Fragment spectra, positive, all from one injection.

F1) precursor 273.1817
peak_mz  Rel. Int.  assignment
91.054  2.1
93.070  4.0  C7H9+
94.065  4.4  C6H8N+
95.086  6.2  C7H11+
109.101  29.3  C8H13+
119.086  8.1  C9H11+
134.096  5.4  C9H12N+
136.112  86.6  C9H14N+
154.123  11.9  C9H16NO+
196.133  100.0  C11H18NO2+
214.144  20.0  C11H20NO3+
ID: Likely formula C13H21NO4 ([M+NH4]+, ion C13H25N2O4+). tR 3.8 min.

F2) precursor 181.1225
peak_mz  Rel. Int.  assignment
81.070  1.9  C6H9+
93.070  4.1  C7H9+
95.086  4.9  C7H11+
107.086  11.6  C8H11+
109.101  1.8  C8H13+
111.968  1.7
121.101  7.5  C9H13+
123.080  2.0  C8H11O+
125.060  1.0  C7H9O2+
129.979  0.7
135.117  20.8  C10H15+
137.132  0.7  C10H17+
139.075  3.7  C8H11O2+
140.069  0.8
145.101  5.6  C11H13+
153.127  0.8  C10H17O+
163.112  18.1  C11H15O+
181.122  100.0  C11H17O2+ (precursor)
ID: C11H16O2, seen as [M+H]+. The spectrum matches Dihydroactinidiolide, C1CCC2(C)OC(=O)C=C2C1(C)C (MSI level 2). Compound class: Organoheterocyclic compounds > Benzofurans. tR 3.8 min.

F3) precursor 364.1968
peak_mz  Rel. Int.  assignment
79.054  64.2  C6H7+
91.054  3.9
105.070  3.5
107.086  100.0  C8H11+
125.096  3.1
287.149  10.6  C14H23O6+
ID: Likely formula C16H26O8 ([M+NH4]+, ion C16H30NO8+). Class: Carboxylic acids and derivatives. tR 3.9 min.
Ranked candidates for C16H26O8 [M+NH4]+: 3,6,8-triacetyloxyoctyl acetate, CC(=O)OCCC(CCC(CCOC(C)=O)OC(C)=O)OC(C)=O (20%); [6-acetyloxy-2,5-bis(acetyloxymethyl)hexyl] acetate, CC(=O)OCC(CCC(COC(C)=O)COC(C)=O)COC(C)=O (8%); 2,7,8-triacetyloxyoctyl acetate, CC(=O)OCC(CCCCC(COC(C)=O)OC(C)=O)OC(C)=O (4%); (3,5,6-triacetyloxy-2-methylheptyl) acetate, CC(=O)OCC(C)C(CC(OC(C)=O)C(C)OC(C)=O)OC(C)=O (4%); not listed (64%)

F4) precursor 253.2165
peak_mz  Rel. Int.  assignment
81.070  81.4  C6H9+
83.086  74.2  C6H11+
93.070  35.0  C7H9+
95.086  89.5  C7H11+
97.101  100.0  C7H13+
107.086  36.0  C8H11+
109.101  50.6  C8H13+
111.117  39.7  C8H15+
119.086  40.7  C9H11+
121.101  61.9  C9H13+
123.117  27.2  C9H15+
133.101  56.2  C10H13+
135.117  58.9  C10H15+
147.117  47.2
161.133  41.7
217.195  95.8  C16H25+
235.206  61.6  C16H27O+
253.216  43.4  C16H29O2+ (precursor)
ID: Composition C16H29O2+; not identified further. Class: Fatty Acyls. tR 3.9 min.

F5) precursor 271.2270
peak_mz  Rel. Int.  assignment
81.070  71.4  C6H9+
83.086  70.8  C6H11+
93.070  31.4  C7H9+
95.086  89.8  C7H11+
97.101  100.0  C7H13+
107.086  30.6  C8H11+
109.101  49.9  C8H13+
111.117  45.6  C8H15+
119.086  34.9
121.101  58.3  C9H13+
123.117  25.9  C9H15+
133.101  46.2  C10H13+
135.117  62.5  C10H15+
147.117  43.7  C11H15+
161.133  43.4
217.195  86.4  C16H25+
235.206  62.4  C16H27O+
253.217  28.1  C16H29O2+
ID: Level 3: related to the [M+H]+ ion of 12-Hydroxy lauric acid, O=C(O)CCCCCCCCCCCO, with +C4H6 (+54.0470 Da). That gives C16H30O3 ([M+H]+). The scaffold is a hypothesis. tR 3.9 min.

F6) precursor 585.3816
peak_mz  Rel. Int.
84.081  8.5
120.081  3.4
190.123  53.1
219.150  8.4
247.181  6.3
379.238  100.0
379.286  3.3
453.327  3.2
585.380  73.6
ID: Unknown. tR 3.9 min.

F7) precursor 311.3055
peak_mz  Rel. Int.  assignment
81.070  0.9
83.086  5.2  C6H11+
93.070  0.9
95.085  1.4  C7H11+
97.101  1.0
107.086  4.5  C8H11+
109.101  5.3  C8H13+
111.080  3.2  C7H11O+
121.101  1.4  C9H13+
123.117  1.5  C9H15+
149.132  3.2  C11H17+
167.118  1.6
167.143  23.5  C11H19O+
252.232  33.9  C16H30NO+
311.305  100.0  C19H39N2O+ (precursor)
ID: Composition C19H39N2O+; not identified further. tR 3.9 min.

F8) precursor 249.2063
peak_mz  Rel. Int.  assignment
95.085  9.3  C7H11+
97.101  25.9  C7H13+
115.112  100.0  C7H15O+
117.091  75.0  C6H13O2+
119.086  12.2  C9H11+
145.101  10.3
147.117  11.3  C11H15+
173.154  98.6  C10H21O2+
175.076  10.6
175.111  10.0
175.148  14.6
185.134  24.3
189.091  10.8
189.127  10.8
189.163  9.4
203.107  10.8
203.143  57.4
231.137  51.8
ID: Likely formula C13H28O4 ([M+H]+, ion C13H29O4+). Class: Organooxygen compounds. tR 3.9 min.

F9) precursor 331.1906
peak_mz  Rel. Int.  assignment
95.085  4.3  C7H11+
121.101  3.4  C9H13+
135.117  3.3  C10H15+
145.065  10.1  C10H9O+
157.102  3.7  C12H13+
161.096  3.6  C11H13O+
171.081  8.3  C12H11O+
185.096  3.3  C13H13O+
203.107  81.5  C13H15O2+
227.143  8.6  C16H19O+
253.159  9.0  C18H21O+
267.173  4.3  C19H23O+
277.216  7.0
285.184  11.6  C19H25O2+
299.164  30.8  C19H23O3+
313.145  4.0
313.180  17.2  C20H25O3+
331.190  100.0  C20H27O4+ (precursor)
ID: Composition C20H27O4+; not identified further. Class: Prenol lipids. tR 4.0 min.

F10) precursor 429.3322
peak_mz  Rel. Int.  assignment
84.044  8.0  C4H6NO+
95.086  3.5
109.101  2.6
123.116  2.5
146.081  14.8  C6H12NO3+
266.248  82.9  C17H32NO+
284.258  100.0  C17H34NO2+
411.258  2.0
ID: Likely formula C23H44N2O5 ([M+H]+, ion C23H45N2O5+). Class: Organooxygen compounds. tR 4.0 min.
Ranked candidates for C23H44N2O5 [M+H]+: fluvirucin A1, CCC1CCCN=C(O)C(C)C(OC2OC(C)C(O)C(N)C2O)CCC(C)CCC1 (12%); CCC1CCCNC(=O)C(C)CCCC(C)CCC1OC1OC(C)C(O)C(N)C1O (7%); CCC1CCCC(C)CCC(OC2OC(C)C(O)C(N)C2O)C(C)CCCN=C1O (7%); Fluvirucin B0, CCC1CCCCCCC(OC2OC(C)C(O)C(N)C2O)C(CC)CCCNC1=O (6%); not listed (68%)

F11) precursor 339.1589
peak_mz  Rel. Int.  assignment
189.091  37.9  C12H13O2+
217.086  100.0  C13H13O3+
225.092  9.6  C15H13O2+
261.126  9.1  C19H17O+
265.122  4.8  C18H17O2+
279.138  61.8  C19H19O2+
307.133  7.0  C20H19O3+
339.159  33.8  C21H23O4+ (precursor)
ID: Composition C21H23O4+; not identified further. tR 4.1 min.

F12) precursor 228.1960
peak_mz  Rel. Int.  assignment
81.070  36.8  C6H9+
83.086  36.7  C6H11+
93.070  13.1  C7H9+
95.086  100.0  C7H11+
97.065  9.6  C6H9O+
97.101  26.2  C7H13+
109.101  62.1  C8H13+
111.081  9.4  C7H11O+
119.086  20.6  C9H11+
133.101  25.0  C10H13+
135.117  10.5  C10H15+
147.117  12.6  C11H15+
149.133  9.5  C11H17+
151.148  10.7  C11H19+
175.148  74.3  C13H19+
183.117  28.0
193.159  28.1  C13H21O+
228.196  10.5  C13H26NO2+ (precursor)
ID: Composition C13H26NO2+; not identified further. Class: Fatty Acyls. tR 4.1 min.

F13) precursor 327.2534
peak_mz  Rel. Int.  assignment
79.054  30.4  C6H7+
81.070  54.3  C6H9+
85.065  16.9  C5H9O+
93.070  60.5  C7H9+
95.086  52.4  C7H11+
107.086  53.0  C8H11+
109.101  36.7  C8H13+
121.101  100.0  C9H13+
125.096  20.7  C8H13O+
133.101  21.5  C10H13+
135.117  77.1  C10H15+
139.112  20.1  C9H15O+
147.117  16.5  C11H15+
149.133  23.7  C11H17+
259.206  41.3  C18H27O+
277.216  79.7  C18H29O2+
295.226  18.4  C18H31O3+
299.163  21.1
ID: Composition C19H35O4+; not identified further. tR 4.2 min.

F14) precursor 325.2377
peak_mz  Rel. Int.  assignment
79.055  18.5  C6H7+
81.070  48.4  C6H9+
91.054  19.6  C7H7+
93.070  33.2  C7H9+
95.085  39.9  C7H11+
107.086  24.2  C8H11+
109.101  28.3  C8H13+
121.101  37.2  C9H13+
133.101  23.6  C10H13+
139.112  19.8  C9H15O+
145.101  22.2  C11H13+
149.096  22.4  C10H13O+
153.091  25.5
159.117  18.7  C12H15+
247.206  19.1
257.190  27.1  C18H25O+
275.200  100.0  C18H27O2+
293.211  53.9  C18H29O3+
ID: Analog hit: FA 18:2;O3 | [M+H-H2O]+ | delta +14.0157 | +CH2. Ion formula C19H33O4+. The formula is firmer than the structure. tR 4.3 min.

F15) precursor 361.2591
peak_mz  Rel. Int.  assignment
81.070  17.2  C6H9+
93.070  14.3  C7H9+
95.086  18.0  C7H11+
107.086  12.8  C8H11+
109.101  18.2  C8H13+
119.085  12.0  C9H11+
121.101  25.4  C9H13+
133.101  18.7  C10H13+
145.101  14.6  C11H13+
147.117  13.7  C11H15+
149.096  11.3  C10H13O+
153.091  13.3  C9H13O2+
173.133  10.9  C13H17+
257.190  20.7  C18H25O+
275.201  100.0  C18H27O2+
293.211  97.3  C18H29O3+
307.228  12.7  C19H31O3+
325.239  11.1
ID: Likely formula C19H36O6 ([M+H]+, ion C19H37O6+). Class: Fatty Acyls. tR 4.3 min.

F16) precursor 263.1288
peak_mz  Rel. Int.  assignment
99.044  33.0  C5H7O2+
125.060  3.4
147.081  14.8  C10H11O+
151.076  3.7
161.097  2.9
165.055  10.2  C9H9O3+
175.076  49.8  C11H11O2+
177.091  3.3
188.083  6.8
189.091  57.1  C12H13O2+
203.107  25.5  C13H15O2+
203.144  3.8
217.159  3.6
221.117  100.0  C13H17O3+
231.102  9.3  C14H15O3+
235.133  13.9  C14H19O3+
245.153  8.8
263.128  37.5  C15H19O4+ (precursor)
ID: Composition C15H19O4+; not identified further. tR 4.3 min.

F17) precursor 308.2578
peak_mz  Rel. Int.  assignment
81.070  9.7  C6H9+
93.070  8.7  C7H9+
95.085  10.8  C7H11+
107.085  10.5  C8H11+
109.101  8.9  C8H13+
133.101  13.4  C10H13+
145.100  9.7  C11H13+
147.116  12.8  C11H15+
163.111  10.0  C11H15O+
164.107  38.3  C10H14NO+
200.165  32.9  C11H22NO2+
222.186  27.6  C14H24NO+
261.221  17.3  C18H29O+
262.251  11.0
272.238  19.3  C19H30N+
273.220  17.0  C19H29O+
290.248  63.7  C19H32NO+
308.259  100.0  C19H34NO2+ (precursor)
ID: Likely formula C19H33NO2 ([M+H]+, ion C19H34NO2+). tR 4.3 min.

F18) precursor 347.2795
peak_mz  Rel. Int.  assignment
79.054  9.9  C6H7+
81.070  58.9  C6H9+
83.086  9.6  C6H11+
93.070  15.1  C7H9+
95.086  65.0  C7H11+
97.101  9.9  C7H13+
107.086  15.0  C8H11+
109.101  41.6  C8H13+
121.101  23.2  C9H13+
123.117  24.3  C9H15+
133.101  10.5  C10H13+
135.117  18.7  C10H15+
137.132  12.2  C10H17+
147.117  13.5  C11H15+
161.133  14.0  C12H17+
243.211  16.4  C18H27+
261.221  37.0  C18H29O+
279.232  100.0  C18H31O2+
ID: Likely formula C19H38O5 ([M+H]+, ion C19H39O5+). Class: Fatty Acyls. tR 4.4 min.
Ranked candidates for C19H38O5 [M+H]+: methyl 9,10,18-trihydroxyoctadecanoate, COC(=O)CCCCCCCC(O)C(O)CCCCCCCCO (4%); 9,18-dihydroxy-10-methoxyoctadecanoic acid, COC(CCCCCCCCO)C(O)CCCCCCCC(=O)O (4%); 10,18-dihydroxy-9-methoxyoctadecanoic acid, COC(CCCCCCCC(=O)O)C(O)CCCCCCCCO (4%); not listed (88%)

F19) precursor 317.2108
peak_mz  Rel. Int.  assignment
95.086  45.2  C7H11+
119.085  29.2  C9H11+
145.101  44.0  C11H13+
147.117  38.5  C11H15+
157.102  26.4  C12H13+
159.117  32.5  C12H15+
173.133  87.7  C13H17+
187.148  54.3  C14H19+
189.164  62.8  C14H21+
191.143  45.6  C13H19O+
201.128  33.8  C14H17O+
215.143  69.4  C15H19O+
233.154  100.0  C15H21O2+
257.153  41.5  C17H21O2+
257.190  70.0  C18H25O+
271.206  61.8  C19H27O+
299.200  76.9  C20H27O2+
317.210  38.5  C20H29O3+ (precursor)
ID: Composition C20H29O3+; not identified further. tR 4.4 min.

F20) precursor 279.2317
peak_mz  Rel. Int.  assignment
79.055  11.3  C6H7+
81.070  60.0  C6H9+
93.070  17.8  C7H9+
95.086  60.3  C7H11+
107.085  13.2  C8H11+
109.101  42.4  C8H13+
119.086  10.8  C9H11+
121.101  21.9  C9H13+
123.117  21.7  C9H15+
131.085  8.7  C10H11+
133.101  10.3  C10H13+
135.117  15.4  C10H15+
147.117  13.0  C11H15+
149.132  10.8  C11H17+
173.132  8.8
243.211  12.2  C18H27+
261.221  38.2  C18H29O+
279.232  100.0  C18H31O2+ (precursor)
ID: C18H30O2, [M+H]+: FA 18:3 or an isomer (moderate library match). (fatty acid) May be an in-source fragment of F18. tR 4.4 min.

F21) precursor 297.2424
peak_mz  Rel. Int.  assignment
79.054  11.3  C6H7+
81.070  54.3  C6H9+
93.070  16.7  C7H9+
95.086  68.0  C7H11+
97.101  11.6  C7H13+
107.086  14.8  C8H11+
109.101  45.7  C8H13+
121.101  24.8  C9H13+
123.117  24.6  C9H15+
135.117  22.8  C10H15+
137.132  10.7  C10H17+
173.132  11.1
232.929  26.4
243.211  13.1  C18H27+
261.222  42.9  C18H29O+
279.138  14.4
279.232  100.0  C18H31O2+
297.242  18.0  C18H33O3+ (precursor)
ID: Composition C18H33O3+; not identified further. tR 4.4 min.

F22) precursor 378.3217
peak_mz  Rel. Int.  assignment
81.070  11.4  C6H9+
83.093  8.1
95.085  11.5  C7H11+
172.076  83.0
240.136  9.8
261.221  18.2  C18H29O+
279.232  100.0  C18H31O2+
297.242  35.9  C18H33O3+
315.196  15.1
ID: Likely formula C20H40O5 ([M+NH4]+, ion C20H44NO5+). Class: Fatty Acyls. tR 4.4 min.

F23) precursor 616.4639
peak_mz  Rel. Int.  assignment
99.080  2.3
115.075  6.7  C6H11O2+
117.091  100.0  C6H13O2+
175.133  35.6  C9H19O3+
233.175  10.7  C12H25O4+
257.868  2.1
291.218  2.3
447.346  3.8
ID: PPG (10), CC(O)COC(C)COC(C)COC(C)COC(C)COC(C)COC(C)COC(C)COC(C)COC(C)CO or a close isomer (C30H62O11, [M+NH4]+). Class: Organooxygen compounds. tR 4.4 min.
Ranked candidates for C30H62O11 [M+NH4]+: PPG (10), CC(O)COC(C)COC(C)COC(C)COC(C)COC(C)COC(C)COC(C)COC(C)COC(C)CO (48%); CC(O)COC(C)COC(C)COC(C)COC(C)COCC(C)OCC(C)OCC(C)OCC(C)OCC(C)O (10%); not listed (42%)

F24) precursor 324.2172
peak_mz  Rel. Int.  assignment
95.085  13.8  C7H11+
109.101  6.8  C8H13+
111.044  100.0  C6H7O2+
145.101  11.0  C11H13+
159.117  16.2  C12H15+
161.133  8.1  C12H17+
173.133  12.8  C13H17+
177.091  12.3  C11H13O2+
179.143  29.8  C12H19O+
201.164  27.9  C15H21+
215.180  9.4  C16H23+
233.096  19.0
250.123  8.9
261.185  35.5  C17H25O2+
265.123  6.9
271.169  10.1  C18H23O2+
289.179  29.8  C18H25O3+
307.190  12.5  C18H27O4+
ID: Composition C18H30NO4+; not identified further. tR 4.5 min.

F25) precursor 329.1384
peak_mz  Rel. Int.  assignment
81.070  4.1  C6H9+
83.049  9.9  C5H7O+
93.070  2.3  C7H9+
95.086  2.4  C7H11+
107.086  2.8  C8H11+
111.044  5.5  C6H7O2+
121.101  8.7  C9H13+
123.080  4.7  C8H11O+
125.096  4.7  C8H13O+
137.096  2.0
139.112  27.5  C9H15O+
149.096  19.4  C10H13O+
163.039  18.9  C9H7O3+
167.107  54.4  C10H15O2+
175.039  3.3  C10H7O3+
217.086  4.4  C13H13O3+
311.128  3.4  C19H19O4+
329.138  100.0  C19H21O5+ (precursor)
ID: Composition C19H21O5+; not identified further. Class: Coumarins and derivatives. tR 4.5 min.

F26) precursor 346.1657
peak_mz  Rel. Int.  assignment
83.049  3.8
121.101  4.5  C9H13+
139.112  12.3  C9H15O+
149.096  7.9  C10H13O+
163.039  6.5  C9H7O3+
167.107  25.9  C10H15O2+
311.127  2.1
329.138  100.0  C19H21O5+
ID: Likely formula C19H20O5 ([M+NH4]+, ion C19H24NO5+). tR 4.5 min.
Ranked candidates for C19H20O5 [M+NH4]+: 7-[3-(5,5-dimethyl-4-oxofuran-2-yl)butoxy]chromen-2-one, CC(CCOc1ccc2ccc(=O)oc2c1)C1=CC(=O)C(C)(C)O1 (26%); not listed (74%)

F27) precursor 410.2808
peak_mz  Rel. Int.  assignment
200.143  5.1  C14H18N+
228.139  26.1  C15H18NO+
230.191  10.4  C16H24N+
260.165  11.1  C16H22NO2+
270.185  24.5  C18H24NO+
286.216  3.3  C19H28NO+
302.211  100.0  C19H28NO2+
336.207  5.2  C21H26N3O+
361.229  15.8  C24H29N2O+
378.254  72.2  C24H32N3O+
410.278  5.9  C25H36N3O2+ (precursor)
ID: Level 3: C25H35N3O2 | [M+H]+ | Marineosin a or isomer | C1CCCc2ccc([nH]2)C2C(CCC1)CC(C)OC21N=C(c2ccc[nH]2)CC1OC. Class: Oxanes. tR 4.5 min.

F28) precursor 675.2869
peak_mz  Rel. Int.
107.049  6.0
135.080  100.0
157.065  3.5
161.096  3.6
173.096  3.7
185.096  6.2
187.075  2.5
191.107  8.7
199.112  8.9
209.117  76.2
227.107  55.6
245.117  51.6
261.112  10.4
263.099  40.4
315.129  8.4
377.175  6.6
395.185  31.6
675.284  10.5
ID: Unknown. tR 4.5 min.

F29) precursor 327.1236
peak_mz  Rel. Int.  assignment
95.086  4.0  C7H11+
96.057  18.2
109.101  11.4  C8H13+
111.081  2.7
121.101  4.0
123.081  17.9  C8H11O+
137.096  6.4  C9H13O+
151.076  12.2  C9H11O2+
163.039  33.2  C9H7O3+
165.091  15.8  C10H13O2+
166.099  100.0  C10H14O2+•
187.039  22.3  C11H7O3+
207.803  3.2
281.154  3.5
309.187  5.5
327.120  14.6  C19H19O5+ (precursor)
ID: Composition C19H19O5+; not identified further. Class: Coumarins and derivatives. tR 4.5 min.

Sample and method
Organisms in the study include: Pseudomonas, Bacillus, Melon
Acquired on: Q Exactive
Treatment: uninoculated control
Material: soil
Data set: bacterized plants
